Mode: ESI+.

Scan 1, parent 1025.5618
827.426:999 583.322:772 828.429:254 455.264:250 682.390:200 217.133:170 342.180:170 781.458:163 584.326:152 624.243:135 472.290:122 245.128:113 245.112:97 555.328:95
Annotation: No annotation. Observed at 559 s.

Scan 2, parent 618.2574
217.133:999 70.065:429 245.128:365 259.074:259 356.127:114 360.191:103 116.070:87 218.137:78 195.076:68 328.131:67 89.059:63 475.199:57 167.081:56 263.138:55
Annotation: Likely formula C29H39N5O8S ([M+H]+, ion C29H40N5O8S+). Class: Polypeptides. Observed at 550 s.
Peak assignments: 475.199: C23H31N4O5S+; 356.127: C15H22N3O5S+; 263.138: C14H19N2O3+; 245.128: C14H17N2O2+; 217.133: C13H17N2O+; 195.076: C9H11N2O3+; 167.081: C8H11N2O2+; 116.070: C5H10NO2+; 70.065: C4H8N+

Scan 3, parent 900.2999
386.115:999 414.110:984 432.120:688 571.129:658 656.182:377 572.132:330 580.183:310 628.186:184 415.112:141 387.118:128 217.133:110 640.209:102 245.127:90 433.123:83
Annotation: No annotation. Observed at 553 s.

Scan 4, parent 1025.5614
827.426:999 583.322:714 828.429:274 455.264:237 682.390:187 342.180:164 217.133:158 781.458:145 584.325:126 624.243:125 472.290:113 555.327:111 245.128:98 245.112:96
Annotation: No annotation. Observed at 561 s.

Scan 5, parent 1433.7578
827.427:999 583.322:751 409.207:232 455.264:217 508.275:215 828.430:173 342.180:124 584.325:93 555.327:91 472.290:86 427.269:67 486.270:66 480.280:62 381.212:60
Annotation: No annotation. Observed at 562 s.

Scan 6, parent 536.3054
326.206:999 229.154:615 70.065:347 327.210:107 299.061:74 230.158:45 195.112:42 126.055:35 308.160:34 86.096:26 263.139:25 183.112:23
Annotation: Likely formula C26H41N5O7 ([M+H]+, ion C26H42N5O7+). Class: Polypeptides. Observed at 556 s.
Peak assignments: 326.206: C16H28N3O4+; 299.061: C10H11N4O7+; 229.154: C11H21N2O3+; 195.112: C10H15N2O2+; 70.065: C4H8N+
Ranked candidates for C26H41N5O7 [M+H]+: CC(C)CC(NC(=O)C1CCCN1C(=O)C1CCCN1C(=O)C(NC(=O)C1CCC(=O)N1)C(C)C)C(=O)O (in silico): 8%; CCC(C)C(NC(=O)C1CCCN1C(=O)C1CCCN1C(=O)C(NC(=O)C1CCC(=O)N1)C(C)C)C(=O)O (in silico): 5%; something else: 87%

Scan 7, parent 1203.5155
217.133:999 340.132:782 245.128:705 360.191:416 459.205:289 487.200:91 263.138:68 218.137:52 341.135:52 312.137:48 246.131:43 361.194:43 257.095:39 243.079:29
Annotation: Composition C58H79N10O14S2+; not identified further. Class: Polypeptides. Observed at 556 s.
Peak assignments: 217.133: C13H17N2O+
Ranked candidates for C29H39N5O7S [2M+H]+: CSCCC(NC(=O)C1CCC(=O)N1)C(=O)N1CCCC1C(=O)NC(Cc1ccccc1)C(=O)N1CCCC1C(=O)O (in silico): 17%; something else: 83%

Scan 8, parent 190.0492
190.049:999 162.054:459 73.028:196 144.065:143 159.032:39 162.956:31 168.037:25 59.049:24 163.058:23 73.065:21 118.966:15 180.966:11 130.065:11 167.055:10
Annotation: Likely formula C10H7NO3 ([M+H]+, ion C10H8NO3+). Observed at 551 s.
Peak assignments: 190.049: precursor; 162.054: C9H8NO2+ (loss of CO)
Ranked candidates for C10H7NO3 [M+H]+: Kynurenic acid, O=C(O)c1cc(=O)c2ccccc2[nH]1: 32%; 8-hydroxy-2-quinolinecarboxylic acid, O=C(O)c1ccc2cccc(O)c2n1: 18%; (8-hydroxyquinolin-2-yl) formate, O=COc1ccc2cccc(O)c2n1: 10%; something else: 40%

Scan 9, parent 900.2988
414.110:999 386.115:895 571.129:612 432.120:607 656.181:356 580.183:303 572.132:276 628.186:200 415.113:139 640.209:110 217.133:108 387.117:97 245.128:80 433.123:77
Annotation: No annotation. Observed at 555 s.

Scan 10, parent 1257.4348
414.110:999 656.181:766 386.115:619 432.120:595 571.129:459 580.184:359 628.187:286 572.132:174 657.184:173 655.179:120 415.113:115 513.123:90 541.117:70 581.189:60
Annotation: Unassigned. Observed at 559 s.

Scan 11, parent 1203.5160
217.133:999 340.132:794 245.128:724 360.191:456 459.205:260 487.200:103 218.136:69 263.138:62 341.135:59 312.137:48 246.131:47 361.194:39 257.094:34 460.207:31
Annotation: Composition C58H79N10O14S2+; not identified further. Class: Polypeptides. Observed at 556 s.
Peak assignments: 217.133: C13H17N2O+
Ranked candidates for C29H39N5O7S [2M+H]+: CSCCC(NC(=O)C1CCC(=O)N1)C(=O)N1CCCC1C(=O)NC(Cc1ccccc1)C(=O)N1CCCC1C(=O)O (in silico): 17%; something else: 83%

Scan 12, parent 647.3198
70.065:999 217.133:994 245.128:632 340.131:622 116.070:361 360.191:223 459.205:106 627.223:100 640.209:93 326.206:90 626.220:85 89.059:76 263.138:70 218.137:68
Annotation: Likely formula C31H43N5O7S ([M+NH4]+, ion C31H47N6O7S+). Observed at 550 s.
Peak assignments: 459.205: C23H31N4O4S+; 326.206: C16H28N3O4+; 263.138: C14H19N2O3+; 245.128: C14H17N2O2+; 217.133: C13H17N2O+; 116.070: C5H10NO2+; 70.065: C4H8N+

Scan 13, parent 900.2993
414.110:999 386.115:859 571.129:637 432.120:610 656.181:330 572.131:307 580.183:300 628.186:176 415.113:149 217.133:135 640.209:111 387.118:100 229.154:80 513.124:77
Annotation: No annotation. Observed at 556 s.

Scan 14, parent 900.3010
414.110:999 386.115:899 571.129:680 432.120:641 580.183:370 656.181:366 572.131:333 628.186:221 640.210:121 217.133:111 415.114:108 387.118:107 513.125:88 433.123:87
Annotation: No confident match or formula. Observed at 554 s.

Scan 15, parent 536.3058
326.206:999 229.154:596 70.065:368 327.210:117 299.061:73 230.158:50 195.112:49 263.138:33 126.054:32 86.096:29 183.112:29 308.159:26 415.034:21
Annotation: Likely formula C26H41N5O7 ([M+H]+, ion C26H42N5O7+). Class: Polypeptides. Observed at 553 s.
Peak assignments: 326.206: C16H28N3O4+; 299.061: C10H11N4O7+; 229.154: C11H21N2O3+; 195.112: C10H15N2O2+; 70.065: C4H8N+
Ranked candidates for C26H41N5O7 [M+H]+: CC(C)CC(NC(=O)C1CCCN1C(=O)C1CCCN1C(=O)C(NC(=O)C1CCC(=O)N1)C(C)C)C(=O)O (in silico): 8%; CCC(C)C(NC(=O)C1CCCN1C(=O)C1CCCN1C(=O)C(NC(=O)C1CCC(=O)N1)C(C)C)C(=O)O (in silico): 5%; something else: 87%

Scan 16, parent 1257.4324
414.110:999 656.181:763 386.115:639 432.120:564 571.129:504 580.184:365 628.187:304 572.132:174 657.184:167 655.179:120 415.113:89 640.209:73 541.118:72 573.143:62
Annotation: No annotation. Observed at 559 s.

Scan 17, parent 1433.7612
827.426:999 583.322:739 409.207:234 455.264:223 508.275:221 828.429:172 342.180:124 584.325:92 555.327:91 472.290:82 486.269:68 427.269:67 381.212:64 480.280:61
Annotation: Not annotated. Observed at 561 s.

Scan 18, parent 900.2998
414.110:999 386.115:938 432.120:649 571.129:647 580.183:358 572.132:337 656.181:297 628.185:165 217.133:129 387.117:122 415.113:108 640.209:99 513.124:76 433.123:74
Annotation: No annotation. Observed at 552 s.

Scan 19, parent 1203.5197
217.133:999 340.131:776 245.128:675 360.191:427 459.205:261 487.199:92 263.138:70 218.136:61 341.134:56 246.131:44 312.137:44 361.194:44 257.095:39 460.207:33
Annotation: Composition C58H79N10O14S2+; not identified further. Class: Polypeptides. Observed at 554 s.
Peak assignments: 217.133: C13H17N2O+
Ranked candidates for C29H39N5O7S [2M+H]+: CSCCC(NC(=O)C1CCC(=O)N1)C(=O)N1CCCC1C(=O)NC(Cc1ccccc1)C(=O)N1CCCC1C(=O)O (in silico): 17%; something else: 83%

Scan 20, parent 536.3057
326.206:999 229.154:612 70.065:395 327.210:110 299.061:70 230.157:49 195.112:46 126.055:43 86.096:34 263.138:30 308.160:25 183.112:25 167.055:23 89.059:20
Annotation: Likely formula C26H41N5O7 ([M+H]+, ion C26H42N5O7+). Class: Polypeptides. Observed at 554 s.
Peak assignments: 326.206: C16H28N3O4+; 299.061: C10H11N4O7+; 229.154: C11H21N2O3+; 195.112: C10H15N2O2+; 126.055: C6H8NO2+; 70.065: C4H8N+
Ranked candidates for C26H41N5O7 [M+H]+: CC(C)CC(NC(=O)C1CCCN1C(=O)C1CCCN1C(=O)C(NC(=O)C1CCC(=O)N1)C(C)C)C(=O)O (in silico): 8%; CCC(C)C(NC(=O)C1CCCN1C(=O)C1CCCN1C(=O)C(NC(=O)C1CCC(=O)N1)C(C)C)C(=O)O (in silico): 5%; something else: 87%

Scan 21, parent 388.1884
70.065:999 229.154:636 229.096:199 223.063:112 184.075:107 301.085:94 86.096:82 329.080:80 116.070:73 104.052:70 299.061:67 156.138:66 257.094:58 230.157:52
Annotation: Likely formula C17H29N3O5S ([M+H]+, ion C17H30N3O5S+). Observed at 561 s.
Peak assignments: 257.094: C11H17N2O3S+; 229.154: C11H21N2O3+; 223.063: C8H15O5S+; 156.138: C9H18NO+; 116.070: C5H10NO2+; 104.052: C4H10NS+; 86.096: C5H12N+; 70.065: C4H8N+

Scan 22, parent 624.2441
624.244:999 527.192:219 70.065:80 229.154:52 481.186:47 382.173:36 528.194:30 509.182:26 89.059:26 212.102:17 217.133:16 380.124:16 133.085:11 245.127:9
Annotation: Likely formula C29H39N5O7S ([M+Na]+, ion C29H39N5NaO7S+). Observed at 550 s.
Peak assignments: 624.244: precursor; 527.192: C24H32N4NaO6S+ (loss of C5H7NO); 509.182: C24H30N4NaO5S+; 481.186: C23H30N4NaO4S+; 245.127: C14H17N2O2+; 229.154: C11H21N2O3+; 217.133: C13H17N2O+; 212.102: C9H14N3O3+; 70.065: C4H8N+

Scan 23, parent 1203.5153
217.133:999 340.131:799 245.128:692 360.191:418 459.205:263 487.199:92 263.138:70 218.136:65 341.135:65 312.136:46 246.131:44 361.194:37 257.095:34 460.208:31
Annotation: Composition C58H79N10O14S2+; not identified further. Observed at 554 s.
Peak assignments: 217.133: C13H17N2O+
Ranked candidates for C29H39N5O7S [2M+H]+: CSCCC(NC(=O)C1CCC(=O)N1)C(=O)N1CCCC1C(=O)NC(Cc1ccccc1)C(=O)N1CCCC1C(=O)O (in silico): 17%; something else: 83%

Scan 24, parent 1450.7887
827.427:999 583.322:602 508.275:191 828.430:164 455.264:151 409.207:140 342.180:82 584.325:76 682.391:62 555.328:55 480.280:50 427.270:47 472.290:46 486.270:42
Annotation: Not annotated. Observed at 557 s.

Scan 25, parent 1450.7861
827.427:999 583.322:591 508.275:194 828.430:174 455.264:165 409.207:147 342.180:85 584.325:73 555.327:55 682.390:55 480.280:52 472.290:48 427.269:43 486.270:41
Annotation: No confident match or formula. Observed at 556 s.

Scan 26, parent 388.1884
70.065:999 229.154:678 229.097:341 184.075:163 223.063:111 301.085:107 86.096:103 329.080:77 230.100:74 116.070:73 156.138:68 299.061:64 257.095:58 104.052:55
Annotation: Likely formula C17H29N3O5S ([M+H]+, ion C17H30N3O5S+). Observed at 562 s.
Peak assignments: 301.085: C12H17N2O5S+ (loss of C5H13N); 257.095: C11H17N2O3S+; 229.154: C11H21N2O3+; 223.063: C8H15O5S+; 156.138: C9H18NO+; 116.070: C5H10NO2+; 104.052: C4H10NS+; 86.096: C5H12N+; 70.065: C4H8N+

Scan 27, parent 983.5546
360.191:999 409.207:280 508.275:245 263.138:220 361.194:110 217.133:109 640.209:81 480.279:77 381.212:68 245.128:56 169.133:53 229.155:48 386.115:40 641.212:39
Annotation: Unassigned. Observed at 558 s.

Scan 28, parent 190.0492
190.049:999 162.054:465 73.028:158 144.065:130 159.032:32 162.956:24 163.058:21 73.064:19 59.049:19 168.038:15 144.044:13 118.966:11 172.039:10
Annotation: Likely formula C10H7NO3 ([M+H]+, ion C10H8NO3+). Observed at 551 s.
Peak assignments: 190.049: precursor; 162.054: C9H8NO2+ (loss of CO)
Ranked candidates for C10H7NO3 [M+H]+: Kynurenic acid, O=C(O)c1cc(=O)c2ccccc2[nH]1: 30%; 8-hydroxy-2-quinolinecarboxylic acid, O=C(O)c1ccc2cccc(O)c2n1: 9%; something else: 61%

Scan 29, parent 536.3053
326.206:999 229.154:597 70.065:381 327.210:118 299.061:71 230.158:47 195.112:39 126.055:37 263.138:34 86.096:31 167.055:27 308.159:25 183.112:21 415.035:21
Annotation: Likely formula C26H41N5O7 ([M+H]+, ion C26H42N5O7+). Class: Polypeptides. Observed at 557 s.
Peak assignments: 326.206: C16H28N3O4+; 299.061: C10H11N4O7+; 229.154: C11H21N2O3+; 70.065: C4H8N+
Ranked candidates for C26H41N5O7 [M+H]+: CC(C)CC(NC(=O)C1CCCN1C(=O)C1CCCN1C(=O)C(NC(=O)C1CCC(=O)N1)C(C)C)C(=O)O (in silico): 8%; CCC(C)C(NC(=O)C1CCCN1C(=O)C1CCCN1C(=O)C(NC(=O)C1CCC(=O)N1)C(C)C)C(=O)O (in silico): 5%; something else: 87%

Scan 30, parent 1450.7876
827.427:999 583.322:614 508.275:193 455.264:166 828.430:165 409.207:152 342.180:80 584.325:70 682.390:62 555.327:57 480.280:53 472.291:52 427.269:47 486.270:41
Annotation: Not annotated. Observed at 559 s.

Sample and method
Source: Archangium primigenium
MS platform: Orbitrap Fusion
This injection: method: Orbitrap Fusion
Study: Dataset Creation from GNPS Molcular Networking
Tags: Archangium
